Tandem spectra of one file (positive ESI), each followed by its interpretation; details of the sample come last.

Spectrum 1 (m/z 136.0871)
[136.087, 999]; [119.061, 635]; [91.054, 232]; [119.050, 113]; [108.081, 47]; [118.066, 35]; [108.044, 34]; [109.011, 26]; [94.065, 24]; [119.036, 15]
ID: The ion is C7H10N3+. RT 145 s.
Fragment ions: 119.061 = C7H7N2+ (loss of NH3); 136.087 = C7H10N3+ precursor

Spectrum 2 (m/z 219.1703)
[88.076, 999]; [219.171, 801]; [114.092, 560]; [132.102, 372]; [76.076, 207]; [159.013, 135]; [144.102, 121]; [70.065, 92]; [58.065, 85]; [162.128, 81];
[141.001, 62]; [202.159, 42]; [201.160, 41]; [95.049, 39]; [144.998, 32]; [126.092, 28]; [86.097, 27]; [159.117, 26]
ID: C10H23N2O3+; most likely C10H22N2O3 as [M+H]+. No structure assigned. Likely class: Carboxylic acids and derivatives. RT 146 s.
Fragment ions: 58.065 = C3H8N+; 70.065 = C4H8N+; 76.076 = C3H10NO+; 88.076 = C4H10NO+; 114.092 = C6H12NO+; 132.102 = C6H14NO2+ (loss of C4H9NO); 144.102 = C7H14NO2+ (loss of C3H9NO); 201.160 = C10H21N2O2+ (loss of H2O); 219.171 = C10H23N2O3+ precursor

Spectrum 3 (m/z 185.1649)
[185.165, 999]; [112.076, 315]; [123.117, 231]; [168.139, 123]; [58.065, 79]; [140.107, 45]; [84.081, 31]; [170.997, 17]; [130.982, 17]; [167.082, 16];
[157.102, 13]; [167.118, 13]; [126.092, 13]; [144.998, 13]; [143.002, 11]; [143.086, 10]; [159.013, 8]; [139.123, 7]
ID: The ion is C10H21N2O+. RT 146 s.
Fragment ions: 58.065 = C3H8N+; 84.081 = C5H10N+; 112.076 = C6H10NO+ (loss of C4H11N); 123.117 = C9H15+ (loss of CH6N2O); 126.092 = C7H12NO+ (loss of C3H9N); 140.107 = C8H14NO+ (loss of C2H7N); 168.139 = C10H18NO+ (loss of NH3); 185.165 = C10H21N2O+ precursor

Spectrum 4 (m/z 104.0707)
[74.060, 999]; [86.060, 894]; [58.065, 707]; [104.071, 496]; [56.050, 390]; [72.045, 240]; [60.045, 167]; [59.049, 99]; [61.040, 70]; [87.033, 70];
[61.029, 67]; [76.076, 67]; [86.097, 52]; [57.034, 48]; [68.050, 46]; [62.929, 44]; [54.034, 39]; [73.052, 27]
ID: C4H10NO2+; most likely C4H9NO2 as [M+H]+. No structure assigned. RT 147 s.
Chance of each structure for C4H9NO2 [M+H]+: [3-(hydroxymethyl)aziridin-2-yl]methanol, OCC1NC1CO (0.07); 2-(2-hydroxyethylamino)acetaldehyde, O=CCNCCO (0.05); other (0.88)
Fragment ions: 56.050 = C3H6N+ (loss of CH4O2); 57.034 = C3H5O+ (loss of CH5NO); 58.065 = C3H8N+ (loss of CH2O2); 59.049 = C3H7O+ (loss of CH3NO); 60.045 = C2H6NO+ (loss of C2H4O); 61.029 = C2H5O2+ (loss of C2H5N); 68.050 = C4H6N+ (loss of 2 H2O); 72.045 = C3H6NO+ (loss of CH4O); 74.060 = C3H8NO+ (loss of CH2O); 76.076 = C3H10NO+ (loss of CO); 86.060 = C4H8NO+ (loss of H2O); 104.071 = C4H10NO2+ precursor

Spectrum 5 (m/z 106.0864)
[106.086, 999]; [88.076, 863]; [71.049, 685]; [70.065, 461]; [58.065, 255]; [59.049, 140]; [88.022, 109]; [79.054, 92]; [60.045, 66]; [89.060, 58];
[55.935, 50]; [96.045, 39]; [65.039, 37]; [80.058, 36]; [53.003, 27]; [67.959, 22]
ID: C4H12NO2+; most likely C4H11NO2 as [M+H]+. No structure assigned. Likely class: Organooxygen compounds. RT 147 s.
Chance of each structure for C4H11NO2 [M+H]+: 2-Amino-2-methyl-1,3-propanediol, CC(N)(CO)CO (0.45); Threoninol, CC(O)C(N)CO (0.03); other (0.52)
Fragment ions: 58.065 = C3H8N+ (loss of CH4O2); 59.049 = C3H7O+ (loss of CH5NO); 60.045 = C2H6NO+ (loss of C2H6O); 70.065 = C4H8N+ (loss of 2 H2O); 71.049 = C4H7O+ (loss of H2O + NH3); 88.076 = C4H10NO+ (loss of H2O); 89.060 = C4H9O2+ (loss of NH3); 106.086 = C4H12NO2+ precursor

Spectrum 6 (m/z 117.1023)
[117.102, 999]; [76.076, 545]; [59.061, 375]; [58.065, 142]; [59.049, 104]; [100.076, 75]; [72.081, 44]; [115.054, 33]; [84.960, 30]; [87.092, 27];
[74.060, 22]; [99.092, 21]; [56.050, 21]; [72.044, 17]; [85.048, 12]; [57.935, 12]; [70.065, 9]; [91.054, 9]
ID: The ion is C5H13N2O+. RT 148 s.
Fragment ions: 58.065 = C3H8N+ (loss of C2H5NO); 59.049 = C3H7O+ (loss of C2H6N2); 59.061 = C2H7N2+ (loss of C3H6O); 72.081 = C4H10N+ (loss of CH3NO); 74.060 = C3H8NO+ (loss of C2H5N); 76.076 = C3H10NO+ (loss of C2H3N); 87.092 = C4H11N2+ (loss of CH2O); 100.076 = C5H10NO+ (loss of NH3); 117.102 = C5H13N2O+ precursor

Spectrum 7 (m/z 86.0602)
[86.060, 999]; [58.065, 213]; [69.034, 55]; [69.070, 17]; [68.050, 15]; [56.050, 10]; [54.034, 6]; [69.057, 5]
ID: The ion is C4H8NO+. Possibly an in-source product of scan 4. RT 150 s.
Fragment ions: 56.050 = C3H6N+ (loss of CH2O); 58.065 = C3H8N+ (loss of CO); 68.050 = C4H6N+ (loss of H2O); 69.034 = C4H5O+ (loss of NH3); 86.060 = C4H8NO+ precursor

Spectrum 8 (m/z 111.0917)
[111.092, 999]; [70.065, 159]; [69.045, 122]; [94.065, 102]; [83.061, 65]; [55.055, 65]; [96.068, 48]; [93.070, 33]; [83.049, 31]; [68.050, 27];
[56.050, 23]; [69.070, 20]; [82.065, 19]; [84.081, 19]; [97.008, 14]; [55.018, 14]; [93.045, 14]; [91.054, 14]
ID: The ion is C6H11N2+. RT 150 s.
Fragment ions: 55.055 = C4H7+ (loss of C2H4N2); 56.050 = C3H6N+ (loss of C3H5N); 68.050 = C4H6N+ (loss of C2H5N); 69.045 = C3H5N2+ (loss of C3H6); 69.070 = C5H9+ (loss of CH2N2); 70.065 = C4H8N+ (loss of C2H3N); 82.065 = C5H8N+ (loss of CH3N); 83.061 = C4H7N2+ (loss of C2H4); 84.081 = C5H10N+ (loss of HCN); 94.065 = C6H8N+ (loss of NH3); 111.092 = C6H11N2+ precursor

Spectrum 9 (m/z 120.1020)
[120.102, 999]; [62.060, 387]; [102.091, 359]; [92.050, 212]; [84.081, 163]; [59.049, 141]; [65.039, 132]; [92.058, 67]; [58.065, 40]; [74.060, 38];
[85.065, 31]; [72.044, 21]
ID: C5H14NO2+; most likely C5H13NO2 as [M+H]+. No structure assigned. Likely class: Organonitrogen compounds. RT 151 s.
Chance of each structure for C5H13NO2 [M+H]+: 2-(2-hydroxyethylamino)propan-1-ol, CC(CO)NCCO (0.41); 1-(2-hydroxyethylamino)propan-1-ol, CCC(O)NCCO (0.03); other (0.56)
Fragment ions: 58.065 = C3H8N+ (loss of C2H6O2); 59.049 = C3H7O+ (loss of C2H7NO); 62.060 = C2H8NO+ (loss of C3H6O); 72.044 = C3H6NO+ (loss of C2H8O); 74.060 = C3H8NO+ (loss of C2H6O); 84.081 = C5H10N+ (loss of 2 H2O); 85.065 = C5H9O+ (loss of H2O + NH3); 102.091 = C5H12NO+ (loss of H2O); 120.102 = C5H14NO2+ precursor

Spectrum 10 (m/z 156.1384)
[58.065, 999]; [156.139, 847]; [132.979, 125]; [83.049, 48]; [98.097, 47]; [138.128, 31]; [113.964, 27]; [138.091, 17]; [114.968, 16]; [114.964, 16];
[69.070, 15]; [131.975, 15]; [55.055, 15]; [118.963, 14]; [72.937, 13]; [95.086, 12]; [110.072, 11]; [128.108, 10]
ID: The ion is C9H18NO+. Likely class: Piperidines. RT 157 s.
Fragment ions: 58.065 = C3H8N+ (loss of C6H10O); 83.049 = C5H7O+ (loss of C4H11N); 98.097 = C6H12N+ (loss of C3H6O); 156.139 = C9H18NO+ precursor

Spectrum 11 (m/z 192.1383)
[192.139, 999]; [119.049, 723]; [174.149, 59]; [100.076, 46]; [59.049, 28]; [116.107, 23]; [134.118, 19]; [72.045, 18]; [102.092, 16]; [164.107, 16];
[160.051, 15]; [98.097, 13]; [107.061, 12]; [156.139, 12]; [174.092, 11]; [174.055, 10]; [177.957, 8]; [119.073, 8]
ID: The ion is C12H18NO+. Likely class: Benzene and substituted derivatives. RT 163 s.
Fragment ions: 100.076 = C5H10NO+ (loss of C7H8); 119.049 = C8H7O+ (loss of C4H11N); 192.139 = C12H18NO+ precursor

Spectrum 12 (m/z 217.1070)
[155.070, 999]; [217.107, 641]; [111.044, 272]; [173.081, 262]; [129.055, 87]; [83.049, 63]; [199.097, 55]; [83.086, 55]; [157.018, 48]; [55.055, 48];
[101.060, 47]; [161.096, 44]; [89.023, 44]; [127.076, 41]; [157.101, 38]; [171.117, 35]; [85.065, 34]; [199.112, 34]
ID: The ion is C10H17O5+. RT 176 s.
Fragment ions: 55.055 = C4H7+; 83.049 = C5H7O+; 83.086 = C6H11+; 89.023 = C3H5O3+; 101.060 = C5H9O2+; 111.044 = C6H7O2+; 127.076 = C7H11O2+ (loss of C3H6O3); 129.055 = C6H9O3+ (loss of C4H8O2); 155.070 = C8H11O3+ (loss of C2H6O2); 173.081 = C8H13O4+ (loss of C2H4O); 199.097 = C10H15O4+ (loss of H2O); 217.107 = C10H17O5+ precursor

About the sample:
Instrument: Q Exactive HF
Setting: river, Luxembourg monitoring
Method: LC-HRMS Q Exactive HF, positive mode
Extract: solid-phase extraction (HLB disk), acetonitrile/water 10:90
Material: river surface water
Data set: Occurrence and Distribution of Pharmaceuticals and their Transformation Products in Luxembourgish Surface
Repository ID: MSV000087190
